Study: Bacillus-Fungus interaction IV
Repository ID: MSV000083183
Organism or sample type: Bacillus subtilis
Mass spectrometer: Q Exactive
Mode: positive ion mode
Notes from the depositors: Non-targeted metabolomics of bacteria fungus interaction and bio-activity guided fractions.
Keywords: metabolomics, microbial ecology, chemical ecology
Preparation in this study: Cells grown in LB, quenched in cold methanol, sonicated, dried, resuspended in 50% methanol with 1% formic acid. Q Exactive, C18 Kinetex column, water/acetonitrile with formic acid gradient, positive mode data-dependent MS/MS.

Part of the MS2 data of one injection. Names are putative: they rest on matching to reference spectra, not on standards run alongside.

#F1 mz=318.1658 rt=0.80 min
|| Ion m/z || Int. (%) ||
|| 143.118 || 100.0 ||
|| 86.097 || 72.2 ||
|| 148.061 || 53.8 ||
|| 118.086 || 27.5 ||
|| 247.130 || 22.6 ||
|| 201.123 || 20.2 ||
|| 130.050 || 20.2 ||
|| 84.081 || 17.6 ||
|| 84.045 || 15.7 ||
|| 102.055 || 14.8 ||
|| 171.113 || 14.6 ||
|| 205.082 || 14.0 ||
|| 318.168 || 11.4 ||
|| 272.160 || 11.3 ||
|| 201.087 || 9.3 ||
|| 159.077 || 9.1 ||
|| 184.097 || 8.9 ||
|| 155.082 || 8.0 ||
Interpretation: Likely formula C13H23N3O6 ([M+H]+, ion C13H24N3O6+).
Structure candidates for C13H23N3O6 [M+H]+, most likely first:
  0.07 Ala-Val-Glu, CC(N)C(=O)NC(C(=O)NC(CCC(=O)O)C(=O)O)C(C)C
  0.04 Leu-Gly-Glu, CC(C)CC(N)C(=O)NCC(=O)NC(CCC(=O)O)C(=O)O
  0.03 Gly-Leu-Glu, CC(C)CC(NC(=O)CN)C(=O)NC(CCC(=O)O)C(=O)O
  0.86 something else
Annotated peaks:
  m/z 318.168 C13H24N3O6+ precursor
  m/z 272.160 C12H22N3O4+ (CH2O2 lost)
  m/z 247.130 C10H19N2O5+ (C3H5NO lost)
  m/z 205.082 C7H13N2O5+ (C6H11NO lost)
  m/z 201.123 C9H17N2O3+ (C4H7NO3 lost)
  m/z 201.087 C8H13N2O4+ (C5H11NO2 lost)
  m/z 184.097 C9H14NO3+ (C4H10N2O3 lost)
  m/z 171.113 C8H15N2O2+ (C5H9NO4 lost)
  m/z 159.077 C6H11N2O3+ (C7H13NO3 lost)
  m/z 155.082 C7H11N2O2+ (C6H13NO4 lost)
  m/z 148.061 C5H10NO4+ (C8H14N2O2 lost)
  m/z 143.118 C7H15N2O+ (C6H9NO5 lost)
  m/z 130.050 C5H8NO3+ (C8H16N2O3 lost)
  m/z 118.086 C5H12NO2+
  m/z 102.055 C4H8NO2+
  m/z 86.097 C5H12N+
  m/z 84.081 C5H10N+
  m/z 84.045 C4H6NO+

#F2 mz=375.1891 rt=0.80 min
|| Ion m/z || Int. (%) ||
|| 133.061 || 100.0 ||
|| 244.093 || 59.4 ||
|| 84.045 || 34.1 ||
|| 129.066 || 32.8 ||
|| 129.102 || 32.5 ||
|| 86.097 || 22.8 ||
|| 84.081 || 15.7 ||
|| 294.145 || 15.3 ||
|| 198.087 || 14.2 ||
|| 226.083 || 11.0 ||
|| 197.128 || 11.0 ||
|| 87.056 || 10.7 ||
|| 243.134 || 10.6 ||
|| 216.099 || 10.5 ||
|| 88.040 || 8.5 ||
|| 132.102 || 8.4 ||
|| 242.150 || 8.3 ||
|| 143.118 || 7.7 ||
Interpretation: Likely formula C15H26N4O7 ([M+H]+, ion C15H27N4O7+).
Annotated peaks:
  m/z 294.145 C14H20N3O4+ (CH7NO3 lost)
  m/z 244.093 C9H14N3O5+ (C6H13NO2 lost)
  m/z 243.134 C11H19N2O4+ (C4H8N2O3 lost)
  m/z 242.150 C11H20N3O3+ (C4H7NO4 lost)
  m/z 226.083 C9H12N3O4+ (C6H15NO3 lost)
  m/z 216.099 C8H14N3O4+ (C7H13NO3 lost)
  m/z 198.087 C8H12N3O3+ (C7H15NO4 lost)
  m/z 197.128 C10H17N2O2+ (C5H10N2O5 lost)
  m/z 143.118 C7H15N2O+
  m/z 133.061 C4H9N2O3+
  m/z 132.102 C6H14NO2+
  m/z 129.102 C6H13N2O+
  m/z 129.066 C5H9N2O2+
  m/z 88.040 C3H6NO2+
  m/z 87.056 C3H7N2O+
  m/z 86.097 C5H12N+
  m/z 84.081 C5H10N+
  m/z 84.045 C4H6NO+

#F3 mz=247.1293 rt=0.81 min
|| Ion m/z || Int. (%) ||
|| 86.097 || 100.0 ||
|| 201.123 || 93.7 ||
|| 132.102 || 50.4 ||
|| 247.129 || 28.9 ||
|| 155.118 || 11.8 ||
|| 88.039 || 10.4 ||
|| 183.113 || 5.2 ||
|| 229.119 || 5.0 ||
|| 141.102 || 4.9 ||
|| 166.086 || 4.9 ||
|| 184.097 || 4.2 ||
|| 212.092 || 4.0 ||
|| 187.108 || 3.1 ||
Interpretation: Composition C10H19N2O5+; not identified further. May be an in-source fragment.
Annotated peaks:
  m/z 247.129 C10H19N2O5+ precursor
  m/z 229.119 C10H17N2O4+ (H2O lost)
  m/z 212.092 C10H14NO4+ (H2O + NH3 lost)
  m/z 201.123 C9H17N2O3+ (CH2O2 lost)
  m/z 184.097 C9H14NO3+ (CH5NO2 lost)
  m/z 183.113 C9H15N2O2+ (CH2O2 + H2O lost)
  m/z 166.086 C9H12NO2+ (CH7NO3 lost)
  m/z 155.118 C8H15N2O+ (C2H4O4 lost)
  m/z 141.102 C7H13N2O+ (C3H6O4 lost)
  m/z 132.102 C6H14NO2+ (C4H5NO3 lost)
  m/z 88.039 C3H6NO2+ (C7H13NO3 lost)
  m/z 86.097 C5H12N+ (C5H7NO5 lost)

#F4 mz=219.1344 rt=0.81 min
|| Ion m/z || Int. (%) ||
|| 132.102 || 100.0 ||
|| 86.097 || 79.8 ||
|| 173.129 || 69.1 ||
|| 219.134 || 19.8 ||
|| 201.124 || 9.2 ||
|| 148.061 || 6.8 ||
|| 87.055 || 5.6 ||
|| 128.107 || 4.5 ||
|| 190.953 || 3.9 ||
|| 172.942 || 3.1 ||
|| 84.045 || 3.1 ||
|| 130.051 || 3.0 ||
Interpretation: Tentative: Serylleucine (C9H18N2O4, [M+H]+), CC(C)CC(NC(=O)C(N)CO)C(=O)O, or a close isomer.
Annotated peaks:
  m/z 219.134 C9H19N2O4+ precursor
  m/z 201.124 C9H17N2O3+ (H2O lost)
  m/z 173.129 C8H17N2O2+ (CH2O2 lost)
  m/z 132.102 C6H14NO2+ (C3H5NO2 lost)
  m/z 87.055 C3H7N2O+ (C6H12O3 lost)
  m/z 86.097 C5H12N+ (C4H7NO4 lost)

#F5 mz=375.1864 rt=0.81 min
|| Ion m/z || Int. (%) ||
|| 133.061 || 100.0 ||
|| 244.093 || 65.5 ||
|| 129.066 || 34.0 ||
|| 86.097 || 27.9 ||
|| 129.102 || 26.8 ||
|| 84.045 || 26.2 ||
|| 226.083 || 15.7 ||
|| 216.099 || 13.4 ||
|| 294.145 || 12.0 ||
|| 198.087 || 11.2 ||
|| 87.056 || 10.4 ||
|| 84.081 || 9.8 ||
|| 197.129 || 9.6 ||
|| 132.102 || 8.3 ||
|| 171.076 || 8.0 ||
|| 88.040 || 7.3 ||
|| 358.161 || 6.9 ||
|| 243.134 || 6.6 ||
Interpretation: Likely formula C15H26N4O7 ([M+H]+, ion C15H27N4O7+).
Annotated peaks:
  m/z 358.161 C15H24N3O7+ (NH3 lost)
  m/z 294.145 C14H20N3O4+ (CH7NO3 lost)
  m/z 244.093 C9H14N3O5+ (C6H13NO2 lost)
  m/z 243.134 C11H19N2O4+ (C4H8N2O3 lost)
  m/z 226.083 C9H12N3O4+ (C6H15NO3 lost)
  m/z 216.099 C8H14N3O4+ (C7H13NO3 lost)
  m/z 198.087 C8H12N3O3+ (C7H15NO4 lost)
  m/z 197.129 C10H17N2O2+ (C5H10N2O5 lost)
  m/z 171.076 C7H11N2O3+
  m/z 133.061 C4H9N2O3+
  m/z 132.102 C6H14NO2+
  m/z 129.102 C6H13N2O+
  m/z 129.066 C5H9N2O2+
  m/z 88.040 C3H6NO2+
  m/z 87.056 C3H7N2O+
  m/z 86.097 C5H12N+
  m/z 84.081 C5H10N+
  m/z 84.045 C4H6NO+
